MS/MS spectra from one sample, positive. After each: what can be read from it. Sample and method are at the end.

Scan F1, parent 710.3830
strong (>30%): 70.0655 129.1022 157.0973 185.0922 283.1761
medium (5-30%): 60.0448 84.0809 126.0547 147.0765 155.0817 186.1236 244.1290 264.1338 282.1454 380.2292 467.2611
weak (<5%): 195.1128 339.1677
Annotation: Ion C31H52N9O10+, likely [M+H]+ of C31H51N9O10; structure open. (p = 0.98). Retention 23 s.
Ranked candidates for C31H51N9O10 [M+H]+: 0.13 NCCCCC(NC(=O)CNC(=O)C1CCCN1C(=O)C1CCCN1C(=O)C(N)CO)C(=O)N1CCCC1C(=O)NC(CCC(N)=O)C(=O)O (in silico) | 0.87 something else

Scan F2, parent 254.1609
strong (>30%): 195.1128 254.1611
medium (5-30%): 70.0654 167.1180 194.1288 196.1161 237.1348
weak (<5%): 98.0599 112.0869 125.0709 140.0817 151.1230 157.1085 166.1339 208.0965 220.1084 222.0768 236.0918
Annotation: Fragment formulas: 237.1348 C11H17N4O2+, 195.1128 C10H15N2O2+, 194.1288 C10H16N3O+, 167.1180 C9H15N2O+, 125.0709 C6H9N2O+, 70.0654 C4H8N+. Ion formula C11H20N5O2+; adduct and structure open. (p = 1.00). Retention 25 s.

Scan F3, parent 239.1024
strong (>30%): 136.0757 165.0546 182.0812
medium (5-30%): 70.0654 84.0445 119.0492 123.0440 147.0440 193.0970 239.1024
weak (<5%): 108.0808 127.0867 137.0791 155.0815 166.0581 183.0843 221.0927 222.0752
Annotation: [M+H]+ of Gly-Tyr (C11H14N2O4); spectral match. NCC(=O)NC(Cc1ccc(O)cc1)C(=O)O. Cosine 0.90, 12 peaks. Retention 25 s.

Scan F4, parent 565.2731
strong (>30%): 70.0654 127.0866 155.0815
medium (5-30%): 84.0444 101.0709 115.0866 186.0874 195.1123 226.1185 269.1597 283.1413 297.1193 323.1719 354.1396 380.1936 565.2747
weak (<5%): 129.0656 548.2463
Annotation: Fragment formulas: 155.0815 C7H11N2O2+, 127.0866 C6H11N2O+, 70.0654 C4H8N+. Ion C24H37N8O8+, likely [M+H]+ of C24H36N8O8; structure open. Class: Carboxylic acids and derivatives. (p = 1.00). Retention 26 s.

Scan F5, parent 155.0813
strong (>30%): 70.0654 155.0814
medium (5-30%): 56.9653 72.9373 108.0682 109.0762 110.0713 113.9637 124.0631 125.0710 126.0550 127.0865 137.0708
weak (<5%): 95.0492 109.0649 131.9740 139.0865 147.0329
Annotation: Ion formula C7H11N2O2+; adduct and structure open. (p = 1.00). Retention 26 s.

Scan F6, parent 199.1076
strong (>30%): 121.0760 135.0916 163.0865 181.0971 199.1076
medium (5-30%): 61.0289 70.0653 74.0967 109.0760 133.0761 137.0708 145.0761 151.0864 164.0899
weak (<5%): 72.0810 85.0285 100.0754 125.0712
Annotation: Ion C9H15N2O3+, likely [M+H]+ of C9H14N2O3; structure open. (p = 0.97). Retention 28 s.
Ranked candidates for C9H14N2O3 [M+H]+: 0.26 2-Methyl-3-(2',3',4'-trihydroxybutyl)pyrazine, Cc1nccnc1CC(O)C(O)CO | 0.22 4-(6-methylpyrazin-2-yl)butane-1,2,3-triol, Cc1cncc(CC(O)C(O)CO)n1 | 0.52 something else

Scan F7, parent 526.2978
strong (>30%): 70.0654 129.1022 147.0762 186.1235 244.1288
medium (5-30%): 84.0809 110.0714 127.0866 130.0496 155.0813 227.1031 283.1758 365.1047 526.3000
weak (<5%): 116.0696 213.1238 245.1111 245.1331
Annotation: Ion C23H40N7O7+, likely [M+H]+ of C23H39N7O7; structure open. Class: Polypeptides. (p = 0.99). Retention 31 s.
Ranked candidates for C23H39N7O7 [M+H]+: 0.17 NCCCCC(NC(=O)CNC(=O)C1CCCN1)C(=O)N1CCCC1C(=O)NC(CCC(N)=O)C(=O)O (in silico) | 0.03 NCCCCC(NC(=O)C1CCCN1C(=O)CN)C(=O)N1CCCC1C(=O)NC(CCC(N)=O)C(=O)O (in silico) | 0.80 something else

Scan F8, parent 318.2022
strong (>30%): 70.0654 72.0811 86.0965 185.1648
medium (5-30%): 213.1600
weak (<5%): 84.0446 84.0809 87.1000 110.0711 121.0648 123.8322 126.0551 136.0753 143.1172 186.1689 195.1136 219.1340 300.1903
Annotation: Assigned ions: 185.1648 C10H21N2O+, 86.0965 C5H12N+. Ion C14H28N3O5+, likely [M+H]+ of C14H27N3O5; structure open. Class: Polypeptides. (p = 0.98). Retention 31 s.
Ranked candidates for C14H27N3O5 [M+H]+: 0.13 Val-Ile-Ser, CCC(C)C(NC(=O)C(N)C(C)C)C(=O)NC(CO)C(=O)O | 0.06 Val-Leu-Ser, CC(C)CC(NC(=O)C(N)C(C)C)C(=O)NC(CO)C(=O)O | 0.06 Ile-Val-Ser, CCC(C)C(N)C(=O)NC(C(=O)NC(CO)C(=O)O)C(C)C | 0.03 Leu-Val-Ser, CC(C)CC(N)C(=O)NC(C(=O)NC(CO)C(=O)O)C(C)C | 0.72 something else

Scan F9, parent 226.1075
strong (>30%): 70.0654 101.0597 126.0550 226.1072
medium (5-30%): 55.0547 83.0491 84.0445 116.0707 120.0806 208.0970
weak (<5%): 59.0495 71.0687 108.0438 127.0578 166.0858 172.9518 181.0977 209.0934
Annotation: Ion C11H16NO4+, likely [M+H]+ of C11H15NO4; structure open. (p = 0.87). Retention 34 s.
Ranked candidates for C11H15NO4 [M+H]+: 0.09 5-(3-hydroxy-2-methyl-4-oxo-1-pyridinyl)pentanoic acid, Cc1c(O)c(=O)ccn1CCCCC(=O)O | 0.05 Cc1cc(O)cc(=O)n1CCCCC(=O)O (in silico) | 0.86 something else

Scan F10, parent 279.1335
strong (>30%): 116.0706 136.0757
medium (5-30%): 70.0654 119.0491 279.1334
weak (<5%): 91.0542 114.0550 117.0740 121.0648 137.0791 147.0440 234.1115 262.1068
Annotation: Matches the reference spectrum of tyrosyl-proline. Formula C14H18N2O4, ion [M+H]+, structure C1CC(C(=O)O)N(C(=O)C(N)Cc2ccc(O)cc2)C1. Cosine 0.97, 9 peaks. Retention 34 s.

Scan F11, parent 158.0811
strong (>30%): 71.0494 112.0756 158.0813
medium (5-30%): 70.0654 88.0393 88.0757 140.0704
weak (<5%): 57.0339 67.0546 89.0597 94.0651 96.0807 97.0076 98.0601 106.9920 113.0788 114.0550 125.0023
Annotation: Ion C7H12NO3+, likely [M+H]+ of C7H11NO3; structure open. (p = 0.81). Retention 35 s.

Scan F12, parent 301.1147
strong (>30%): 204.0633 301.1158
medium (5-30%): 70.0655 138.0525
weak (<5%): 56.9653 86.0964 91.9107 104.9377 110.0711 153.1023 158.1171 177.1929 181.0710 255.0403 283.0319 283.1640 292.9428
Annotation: Main product ions: 204.0633 C9H11NNaO3+, 158.1171 C8H16NO2+, 138.0525 C5H9NNaO2+, 70.0655 C4H8N+. Ion C14H18N2NaO4+, likely [M+Na]+ of C14H18N2O4; structure open. Class: Carboxylic acids and derivatives. (p = 0.96). Retention 36 s.
Ranked candidates for C14H18N2O4 [M+Na]+: 0.15 prolyltyrosine, O=C(O)C(Cc1ccc(O)cc1)NC(=O)C1CCCN1 | 0.14 tyrosyl-proline, NC(Cc1ccc(O)cc1)C(=O)N1CCCC1C(=O)O | 0.71 something else

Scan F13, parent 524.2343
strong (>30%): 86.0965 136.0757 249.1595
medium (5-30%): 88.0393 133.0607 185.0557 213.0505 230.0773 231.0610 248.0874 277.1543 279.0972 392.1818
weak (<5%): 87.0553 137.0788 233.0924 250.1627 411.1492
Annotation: Assigned ions: 249.1595 C14H21N2O2+, 136.0757 C8H10NO+, 86.0965 C5H12N+. Ion C23H34N5O9+, likely [M+H]+ of C23H33N5O9; structure open. Class: Polypeptides. (p = 0.99). Retention 36 s.

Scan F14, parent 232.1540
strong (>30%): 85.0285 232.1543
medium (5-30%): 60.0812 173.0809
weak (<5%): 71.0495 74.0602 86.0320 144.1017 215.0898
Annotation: C11H22NO4, seen as [M]+: CAR 4:0. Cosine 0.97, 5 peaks. Retention 37 s.

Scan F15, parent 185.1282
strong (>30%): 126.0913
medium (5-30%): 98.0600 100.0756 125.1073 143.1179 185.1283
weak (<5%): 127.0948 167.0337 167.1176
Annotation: Fragments: 143.1179 C7H15N2O+, 126.0913 C7H12NO+, 125.1073 C7H13N2+. Ion formula C9H17N2O2+; adduct and structure open. (p = 1.00). Retention 38 s.

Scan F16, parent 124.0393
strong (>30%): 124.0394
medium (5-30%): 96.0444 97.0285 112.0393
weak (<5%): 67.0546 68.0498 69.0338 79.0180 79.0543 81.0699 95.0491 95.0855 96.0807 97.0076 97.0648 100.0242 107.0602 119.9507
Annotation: Main product ions: 97.0285 C5H5O2+, 96.0444 C5H6NO+. Ion formula C6H6NO2+; adduct and structure open. (p = 1.00). Retention 43 s.

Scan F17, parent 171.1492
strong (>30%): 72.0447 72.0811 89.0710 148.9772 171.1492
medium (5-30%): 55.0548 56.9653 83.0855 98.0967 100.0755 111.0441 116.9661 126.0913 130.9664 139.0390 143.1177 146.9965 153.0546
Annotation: Ion C9H19N2O+, likely [M+H]+ of C9H18N2O; structure open. (p = 0.97). Retention 44 s.

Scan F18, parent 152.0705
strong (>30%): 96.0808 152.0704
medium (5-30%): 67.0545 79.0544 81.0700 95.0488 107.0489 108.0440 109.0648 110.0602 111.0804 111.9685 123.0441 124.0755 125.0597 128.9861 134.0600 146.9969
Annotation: Ion formula C8H10NO2+; adduct and structure open. (p = 1.00). Retention 46 s.

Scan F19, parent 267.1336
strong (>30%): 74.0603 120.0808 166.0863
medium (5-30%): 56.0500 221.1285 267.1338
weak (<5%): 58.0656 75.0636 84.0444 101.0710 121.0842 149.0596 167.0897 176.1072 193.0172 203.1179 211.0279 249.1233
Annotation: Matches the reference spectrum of H-Thr-Phe-OH. Formula C13H18N2O4, ion [M+H]+, structure CC(O)C(N)C(=O)NC(Cc1ccccc1)C(=O)O. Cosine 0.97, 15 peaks. Retention 55 s.

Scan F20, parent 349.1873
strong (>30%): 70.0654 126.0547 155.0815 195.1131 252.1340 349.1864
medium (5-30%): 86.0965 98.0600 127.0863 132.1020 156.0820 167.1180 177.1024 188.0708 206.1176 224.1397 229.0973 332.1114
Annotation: Ion C17H25N4O4+, likely [M+H]+ of C17H24N4O4; structure open. (p = 0.93). Retention 55 s.
Ranked candidates: 0.14 O=C1NCC(=O)N2CCCC2C(=O)N2CCCC2C(=O)N2CCCC12 as [M+H]+ (in silico) | 0.04 O=C(O)C1CCCN1C(=O)CNC(=O)C1CCCN1C(=O)C1CCCN1 as [M+H-H2O]+ (in silico) | 0.82 something else

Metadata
Species: Homo sapiens
MS platform: Q Exactive
Extract: 80% methanol
Time: 10:00 h
Material: saliva
Title: SEED - Saliva Dataset
